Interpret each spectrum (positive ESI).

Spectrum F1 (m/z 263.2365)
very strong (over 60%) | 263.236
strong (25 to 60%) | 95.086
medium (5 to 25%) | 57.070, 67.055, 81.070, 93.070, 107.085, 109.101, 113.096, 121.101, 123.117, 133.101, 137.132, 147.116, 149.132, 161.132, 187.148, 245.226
Ion formula C18H31O+; adduct and structure open. Class: Fatty Acyls. RT = 863 s.
Peaks: 57.070: C4H9+; 67.055: C5H7+; 81.070: C6H9+; 93.070: C7H9+; 95.086: C7H11+; 107.085: C8H11+; 109.101: C8H13+; 113.096: C7H13O+; 121.101: C9H13+; 123.117: C9H15+; 133.101: C10H13+; 137.132: C10H17+; 147.116: C11H15+; 149.132: C11H17+; 161.132: C12H17+; 245.226: C18H29+; 263.236: precursor

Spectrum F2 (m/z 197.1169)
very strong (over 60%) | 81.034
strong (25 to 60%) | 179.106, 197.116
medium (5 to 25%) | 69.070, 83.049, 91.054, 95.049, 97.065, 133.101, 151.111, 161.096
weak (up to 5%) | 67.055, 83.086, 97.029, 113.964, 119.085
Likely formula C11H16O3 ([M+H]+, ion C11H17O3+). RT = 835 s.
Peaks: 69.070: C5H9+; 81.034: C5H5O+; 83.049: C5H7O+; 83.086: C6H11+; 91.054: C7H7+; 95.049: C6H7O+; 97.065: C6H9O+; 133.101: C10H13+; 151.111: C10H15O+; 161.096: C11H13O+; 179.106: C11H15O2+; 197.116: precursor
Ranked candidates for C11H16O3 [M+H]+: 7-(furan-2-yl)heptanoic acid, O=C(O)CCCCCCc1ccco1 (in silico): 0.15; none of these: 0.85

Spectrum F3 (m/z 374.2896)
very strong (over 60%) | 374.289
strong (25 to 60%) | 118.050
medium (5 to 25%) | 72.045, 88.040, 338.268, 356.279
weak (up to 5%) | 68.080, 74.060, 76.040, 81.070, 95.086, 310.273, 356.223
Likely formula C20H39NO5 ([M+H]+, ion C20H40NO5+). RT = 816 s.
Peaks: 72.045: C3H6NO+; 74.060: C3H8NO+; 76.040: C2H6NO2+; 88.040: C3H6NO2+; 95.086: C7H11+; 118.050: C4H8NO3+; 338.268: C20H36NO3+; 356.279: C20H38NO4+; 374.289: precursor

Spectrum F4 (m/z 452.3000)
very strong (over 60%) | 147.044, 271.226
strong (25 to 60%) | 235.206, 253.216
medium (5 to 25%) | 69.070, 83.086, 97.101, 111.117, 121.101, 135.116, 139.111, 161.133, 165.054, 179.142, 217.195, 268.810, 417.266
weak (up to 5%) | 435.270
Likely formula C25H38O6 ([M+NH4]+, ion C25H42NO6+). RT = 812 s.
Peaks: 69.070: C5H9+; 83.086: C6H11+; 97.101: C7H13+; 111.117: C8H15+; 121.101: C9H13+; 135.116: C10H15+; 139.111: C9H15O+; 147.044: C9H7O2+; 161.133: C12H17+; 165.054: C9H9O3+; 179.142: C12H19O+; 217.195: C16H25+; 235.206: C16H27O+; 253.216: C16H29O2+; 271.226: C16H31O3+

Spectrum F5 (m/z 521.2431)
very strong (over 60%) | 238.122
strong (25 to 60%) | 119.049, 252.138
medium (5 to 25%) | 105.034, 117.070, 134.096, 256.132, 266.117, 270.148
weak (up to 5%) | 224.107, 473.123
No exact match. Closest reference: Asperphenamate, O=C(NC(COC(=O)C(Cc1ccccc1)NC(=O)c1ccccc1)Cc1ccccc1)c1ccccc1 ([M+H]+ 507.2278), shifted by +14.0157 (+CH2). Formula C33H32N2O4, [M+H]+. The scaffold is a hypothesis. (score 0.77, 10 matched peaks). RT = 902 s.
Peaks: 105.034: C7H5O+; 117.070: C9H9+; 119.049: C8H7O+; 134.096: C9H12N+; 224.107: C15H14NO+; 238.122: C16H16NO+; 252.138: C17H18NO+; 256.132: C16H18NO2+; 266.117: C17H16NO2+; 270.148: C17H20NO2+

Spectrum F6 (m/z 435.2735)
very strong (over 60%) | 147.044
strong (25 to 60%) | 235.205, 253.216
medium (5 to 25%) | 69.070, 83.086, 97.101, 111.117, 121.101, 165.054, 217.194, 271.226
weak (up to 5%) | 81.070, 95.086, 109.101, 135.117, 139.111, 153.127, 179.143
Ion formula C25H39O6+; adduct and structure open. RT = 812 s.
Peaks: 69.070: C5H9+; 81.070: C6H9+; 83.086: C6H11+; 95.086: C7H11+; 97.101: C7H13+; 111.117: C8H15+; 121.101: C9H13+; 135.117: C10H15+; 147.044: C9H7O2+; 165.054: C9H9O3+; 217.194: C16H25+; 235.205: C16H27O+; 253.216: C16H29O2+; 271.226: C16H31O3+

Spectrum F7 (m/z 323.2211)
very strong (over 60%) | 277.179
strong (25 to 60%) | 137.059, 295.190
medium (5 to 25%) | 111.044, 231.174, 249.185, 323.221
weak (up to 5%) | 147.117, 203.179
Ion formula C19H31O4+; adduct and structure open. RT = 907 s.
Peaks: 111.044: C6H7O2+; 137.059: C8H9O2+; 203.179: C15H23+; 231.174: C16H23O+; 249.185: C16H25O2+; 277.179: C17H25O3+; 295.190: C17H27O4+; 323.221: precursor

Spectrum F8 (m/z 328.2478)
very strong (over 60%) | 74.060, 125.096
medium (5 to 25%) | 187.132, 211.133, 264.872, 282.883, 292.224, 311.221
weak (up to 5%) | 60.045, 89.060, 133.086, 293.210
Ion formula C18H34NO4+; adduct and structure open. RT = 846 s.
Peaks: 125.096: C8H13O+; 187.132: C10H19O3+; 211.133: C12H19O3+; 311.221: C18H31O4+

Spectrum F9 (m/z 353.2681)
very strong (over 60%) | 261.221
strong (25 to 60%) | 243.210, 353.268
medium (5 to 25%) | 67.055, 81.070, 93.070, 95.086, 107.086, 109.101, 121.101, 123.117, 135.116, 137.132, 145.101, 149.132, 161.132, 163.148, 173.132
Lipid MG 18:3 (C21H36O4, [M+H]+); chains and positions are not fixed. RT = 859 s.
Peaks: 67.055: C5H7+; 81.070: C6H9+; 93.070: C7H9+; 95.086: C7H11+; 107.086: C8H11+; 109.101: C8H13+; 121.101: C9H13+; 123.117: C9H15+; 135.116: C10H15+; 137.132: C10H17+; 145.101: C11H13+; 149.132: C11H17+; 161.132: C12H17+; 163.148: C12H19+; 173.132: C13H17+; 243.210: C18H27+; 261.221: C18H29O+; 353.268: precursor

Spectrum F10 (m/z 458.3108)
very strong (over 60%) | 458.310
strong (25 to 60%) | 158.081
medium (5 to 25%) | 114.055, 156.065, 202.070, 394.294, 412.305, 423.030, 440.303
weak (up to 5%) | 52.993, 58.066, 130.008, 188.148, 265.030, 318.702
Ion formula C24H44NO7+; adduct and structure open. RT = 817 s.
Peaks: 58.066: C3H8N+; 114.055: C5H8NO2+; 156.065: C7H10NO3+; 158.081: C7H12NO3+; 202.070: C8H12NO5+; 394.294: C23H40NO4+; 412.305: C23H42NO5+; 458.310: precursor

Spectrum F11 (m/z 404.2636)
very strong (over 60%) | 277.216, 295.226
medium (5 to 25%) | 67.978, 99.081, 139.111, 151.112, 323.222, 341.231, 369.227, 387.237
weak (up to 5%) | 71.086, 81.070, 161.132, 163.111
Likely formula C20H34O7 ([M+NH4]+, ion C20H38NO7+). RT = 855 s.
Peaks: 71.086: C5H11+; 81.070: C6H9+; 99.081: C6H11O+; 139.111: C9H15O+; 151.112: C10H15O+; 277.216: C18H29O2+; 295.226: C18H31O3+; 323.222: C19H31O4+; 341.231: C19H33O5+; 369.227: C20H33O6+; 387.237: C20H35O7+

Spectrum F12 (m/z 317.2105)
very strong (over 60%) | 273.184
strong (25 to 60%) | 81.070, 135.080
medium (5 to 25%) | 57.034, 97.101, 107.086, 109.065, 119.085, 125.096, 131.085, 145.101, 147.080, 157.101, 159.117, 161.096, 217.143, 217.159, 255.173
Ion formula C20H29O3+; adduct and structure open. RT = 866 s.
Peaks: 57.034: C3H5O+; 81.070: C6H9+; 97.101: C7H13+; 107.086: C8H11+; 109.065: C7H9O+; 119.085: C9H11+; 125.096: C8H13O+; 131.085: C10H11+; 135.080: C9H11O+; 145.101: C11H13+; 147.080: C10H11O+; 157.101: C12H13+; 159.117: C12H15+; 161.096: C11H13O+; 217.159: C15H21O+; 255.173: C18H23O+; 273.184: C18H25O2+

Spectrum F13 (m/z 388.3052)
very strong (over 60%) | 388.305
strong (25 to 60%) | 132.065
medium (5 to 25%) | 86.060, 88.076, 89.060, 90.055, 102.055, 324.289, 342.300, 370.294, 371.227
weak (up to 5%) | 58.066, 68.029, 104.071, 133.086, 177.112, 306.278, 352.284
Ion formula C21H42NO5+; adduct and structure open. RT = 822 s.
Peaks: 86.060: C4H8NO+; 88.076: C4H10NO+; 90.055: C3H8NO2+; 102.055: C4H8NO2+; 104.071: C4H10NO2+; 132.065: C5H10NO3+; 324.289: C20H38NO2+; 342.300: C20H40NO3+; 352.284: C21H38NO3+; 370.294: C21H40NO4+; 388.305: precursor

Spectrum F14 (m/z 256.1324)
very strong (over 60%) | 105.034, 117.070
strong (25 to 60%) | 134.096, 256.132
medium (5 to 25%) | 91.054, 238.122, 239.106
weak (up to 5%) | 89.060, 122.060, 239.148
Ion formula C16H18NO2+; adduct and structure open. Class: Benzene and substituted derivatives. Possibly formed in the source. RT = 873 s.
Peaks: 91.054: C7H7+; 105.034: C7H5O+; 117.070: C9H9+; 134.096: C9H12N+; 238.122: C16H16NO+; 239.106: C16H15O2+; 256.132: precursor

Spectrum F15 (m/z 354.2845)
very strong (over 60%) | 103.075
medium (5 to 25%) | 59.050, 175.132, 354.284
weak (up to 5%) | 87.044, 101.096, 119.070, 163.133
Likely formula C17H36O6 ([M+NH4]+, ion C17H40NO6+). Class: Organooxygen compounds. RT = 844 s.
Peaks: 59.050: C3H7O+; 87.044: C4H7O2+; 103.075: C5H11O2+; 163.133: C8H19O3+; 175.132: C9H19O3+; 354.284: precursor
Ranked candidates for C17H36O6 [M+NH4]+: CCCCOCCOCCOCOCCOCCOCCCC: 0.42; none of these: 0.58

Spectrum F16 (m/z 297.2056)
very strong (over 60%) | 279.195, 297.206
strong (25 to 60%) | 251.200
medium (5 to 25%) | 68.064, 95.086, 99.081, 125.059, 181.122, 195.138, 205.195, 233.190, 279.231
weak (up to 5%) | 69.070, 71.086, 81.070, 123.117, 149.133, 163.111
Ion formula C17H29O4+; adduct and structure open. RT = 803 s.
Peaks: 69.070: C5H9+; 71.086: C5H11+; 81.070: C6H9+; 95.086: C7H11+; 99.081: C6H11O+; 123.117: C9H15+; 125.059: C7H9O2+; 149.133: C11H17+; 163.111: C11H15O+; 181.122: C11H17O2+; 195.138: C12H19O2+; 205.195: C15H25+; 233.190: C16H25O+; 251.200: C16H27O2+; 279.195: C17H27O3+; 297.206: precursor

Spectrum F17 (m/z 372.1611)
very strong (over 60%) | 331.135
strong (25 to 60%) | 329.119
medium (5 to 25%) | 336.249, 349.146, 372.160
No confident match or formula. RT = 864 s

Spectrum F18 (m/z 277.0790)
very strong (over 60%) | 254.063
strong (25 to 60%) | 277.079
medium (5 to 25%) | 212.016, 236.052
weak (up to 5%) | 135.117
Unknown. RT = 829 s

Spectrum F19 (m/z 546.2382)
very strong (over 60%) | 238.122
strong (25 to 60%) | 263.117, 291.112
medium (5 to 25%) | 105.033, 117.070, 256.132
Ion formula C34H32N3O4+; adduct and structure open. RT = 847 s.
Peaks: 105.033: C7H5O+; 117.070: C9H9+; 238.122: C16H16NO+; 256.132: C16H18NO2+; 263.117: C17H15N2O+; 291.112: C18H15N2O2+

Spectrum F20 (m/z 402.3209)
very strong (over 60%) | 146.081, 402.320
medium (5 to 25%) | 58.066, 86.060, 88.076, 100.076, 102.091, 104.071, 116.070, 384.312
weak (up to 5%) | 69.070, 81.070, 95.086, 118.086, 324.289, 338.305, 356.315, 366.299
Ion formula C22H44NO5+; adduct and structure open. RT = 845 s.
Peaks: 58.066: C3H8N+; 86.060: C4H8NO+; 88.076: C4H10NO+; 95.086: C7H11+; 100.076: C5H10NO+; 102.091: C5H12NO+; 104.071: C4H10NO2+; 116.070: C5H10NO2+; 146.081: C6H12NO3+; 324.289: C20H38NO2+; 338.305: C21H40NO2+; 356.315: C21H42NO3+; 366.299: C22H40NO3+; 384.312: C22H42NO4+; 402.320: precursor

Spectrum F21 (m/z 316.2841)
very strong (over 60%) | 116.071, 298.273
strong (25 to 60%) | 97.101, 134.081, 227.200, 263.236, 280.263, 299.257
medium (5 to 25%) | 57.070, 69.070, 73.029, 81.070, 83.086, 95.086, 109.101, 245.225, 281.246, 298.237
Ion formula C18H38NO3+; adduct and structure open. RT = 791 s.
Peaks: 57.070: C4H9+; 69.070: C5H9+; 73.029: C3H5O2+; 81.070: C6H9+; 83.086: C6H11+; 95.086: C7H11+; 97.101: C7H13+; 109.101: C8H13+; 227.200: C14H27O2+; 263.236: C18H31O+; 280.263: C18H34NO+; 298.273: C18H36NO2+

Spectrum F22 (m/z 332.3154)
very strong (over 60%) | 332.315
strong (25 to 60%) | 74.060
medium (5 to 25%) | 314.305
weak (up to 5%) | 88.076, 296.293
Likely formula C19H41NO3 ([M+H]+, ion C19H42NO3+). RT = 851 s.
Peaks: 74.060: C3H8NO+; 88.076: C4H10NO+; 314.305: C19H40NO2+; 332.315: precursor
Ranked candidates for C19H41NO3 [M+H]+: 2-(methylamino)octadecane-1,3,4-triol, CCCCCCCCCCCCCCC(O)C(O)C(CO)NC: 0.16; none of these: 0.84

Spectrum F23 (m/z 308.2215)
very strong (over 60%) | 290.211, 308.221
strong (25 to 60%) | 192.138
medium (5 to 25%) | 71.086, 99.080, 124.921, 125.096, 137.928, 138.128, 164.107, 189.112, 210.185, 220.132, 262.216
Likely formula C18H29NO3 ([M+H]+, ion C18H30NO3+). RT = 881 s.
Peaks: 71.086: C5H11+; 99.080: C6H11O+; 125.096: C8H13O+; 138.128: C9H16N+; 164.107: C10H14NO+; 192.138: C12H18NO+; 210.185: C13H24NO+; 220.132: C13H18NO2+; 262.216: C17H28NO+; 290.211: C18H28NO2+; 308.221: precursor
Ranked candidates for C18H29NO3 [M+H]+: CCCCCc1ccc(C(=O)CCCCCCCC(=O)O)[nH]1 (in silico): 0.18; none of these: 0.82

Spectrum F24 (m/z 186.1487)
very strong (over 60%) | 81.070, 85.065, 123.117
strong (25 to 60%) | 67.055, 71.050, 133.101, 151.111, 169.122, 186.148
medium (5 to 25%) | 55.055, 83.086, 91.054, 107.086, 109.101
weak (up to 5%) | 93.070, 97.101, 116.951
Ion formula C10H20NO2+; adduct and structure open. RT = 897 s.
Peaks: 55.055: C4H7+; 67.055: C5H7+; 71.050: C4H7O+; 81.070: C6H9+; 83.086: C6H11+; 85.065: C5H9O+; 91.054: C7H7+; 107.086: C8H11+; 109.101: C8H13+; 123.117: C9H15+; 133.101: C10H13+; 151.111: C10H15O+; 169.122: C10H17O2+; 186.148: precursor

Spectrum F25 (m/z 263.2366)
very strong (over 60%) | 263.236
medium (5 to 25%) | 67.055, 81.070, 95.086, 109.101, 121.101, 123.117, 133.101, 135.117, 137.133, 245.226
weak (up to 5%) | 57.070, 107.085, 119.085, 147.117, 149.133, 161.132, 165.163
Ion formula C18H31O+; adduct and structure open. Class: Fatty Acyls. RT = 890 s.
Peaks: 57.070: C4H9+; 67.055: C5H7+; 81.070: C6H9+; 95.086: C7H11+; 107.085: C8H11+; 109.101: C8H13+; 119.085: C9H11+; 121.101: C9H13+; 123.117: C9H15+; 133.101: C10H13+; 135.117: C10H15+; 137.133: C10H17+; 147.117: C11H15+; 149.133: C11H17+; 161.132: C12H17+; 165.163: C12H21+; 245.226: C18H29+; 263.236: precursor

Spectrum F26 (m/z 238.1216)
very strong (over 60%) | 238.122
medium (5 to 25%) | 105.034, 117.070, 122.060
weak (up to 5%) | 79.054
Ion formula C16H16NO+; adduct and structure open. Possibly formed in the source. RT = 872 s.
Peaks: 79.054: C6H7+; 105.034: C7H5O+; 117.070: C9H9+; 122.060: C7H8NO+; 238.122: precursor

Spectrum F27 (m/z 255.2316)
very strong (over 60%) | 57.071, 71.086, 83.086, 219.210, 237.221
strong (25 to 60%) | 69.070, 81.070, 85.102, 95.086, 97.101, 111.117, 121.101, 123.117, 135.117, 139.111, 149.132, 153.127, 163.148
Ion formula C16H31O2+; adduct and structure open. Class: Fatty Acyls. RT = 891 s.
Peaks: 57.071: C4H9+; 69.070: C5H9+; 71.086: C5H11+; 81.070: C6H9+; 83.086: C6H11+; 85.102: C6H13+; 95.086: C7H11+; 97.101: C7H13+; 111.117: C8H15+; 121.101: C9H13+; 123.117: C9H15+; 135.117: C10H15+; 139.111: C9H15O+; 153.127: C10H17O+; 219.210: C16H27+; 237.221: C16H29O+

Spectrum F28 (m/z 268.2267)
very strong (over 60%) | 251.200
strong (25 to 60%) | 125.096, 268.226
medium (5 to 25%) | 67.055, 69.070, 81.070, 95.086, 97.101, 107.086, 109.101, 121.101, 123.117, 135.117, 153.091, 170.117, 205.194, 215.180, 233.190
Ion formula C16H30NO2+; adduct and structure open. RT = 810 s.
Peaks: 67.055: C5H7+; 69.070: C5H9+; 81.070: C6H9+; 95.086: C7H11+; 97.101: C7H13+; 107.086: C8H11+; 109.101: C8H13+; 121.101: C9H13+; 123.117: C9H15+; 125.096: C8H13O+; 135.117: C10H15+; 153.091: C9H13O2+; 170.117: C9H16NO2+; 205.194: C15H25+; 215.180: C16H23+; 233.190: C16H25O+; 251.200: C16H27O2+; 268.226: precursor

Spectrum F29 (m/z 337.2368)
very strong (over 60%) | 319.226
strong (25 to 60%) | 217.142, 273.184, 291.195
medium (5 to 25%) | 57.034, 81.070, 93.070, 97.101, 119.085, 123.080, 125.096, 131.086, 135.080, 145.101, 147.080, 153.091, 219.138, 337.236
Ion formula C20H33O4+; adduct and structure open. RT = 866 s.
Peaks: 57.034: C3H5O+; 81.070: C6H9+; 93.070: C7H9+; 97.101: C7H13+; 119.085: C9H11+; 123.080: C8H11O+; 125.096: C8H13O+; 131.086: C10H11+; 135.080: C9H11O+; 145.101: C11H13+; 147.080: C10H11O+; 153.091: C9H13O2+; 217.142: C11H21O4+; 219.138: C14H19O2+; 273.184: C18H25O2+; 291.195: C18H27O3+; 319.226: C20H31O3+; 337.236: precursor

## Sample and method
Species: Solanum asperum
Instrument: Q Exactive Plus
Preparation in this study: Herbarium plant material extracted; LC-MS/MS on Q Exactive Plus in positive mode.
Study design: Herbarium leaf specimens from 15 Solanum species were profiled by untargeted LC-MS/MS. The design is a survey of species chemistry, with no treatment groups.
Material: herbarium plant specimen
Method: positive mode, Q Exactive Plus
Project: RFA Herbarium Solanum samples 2018
Accession: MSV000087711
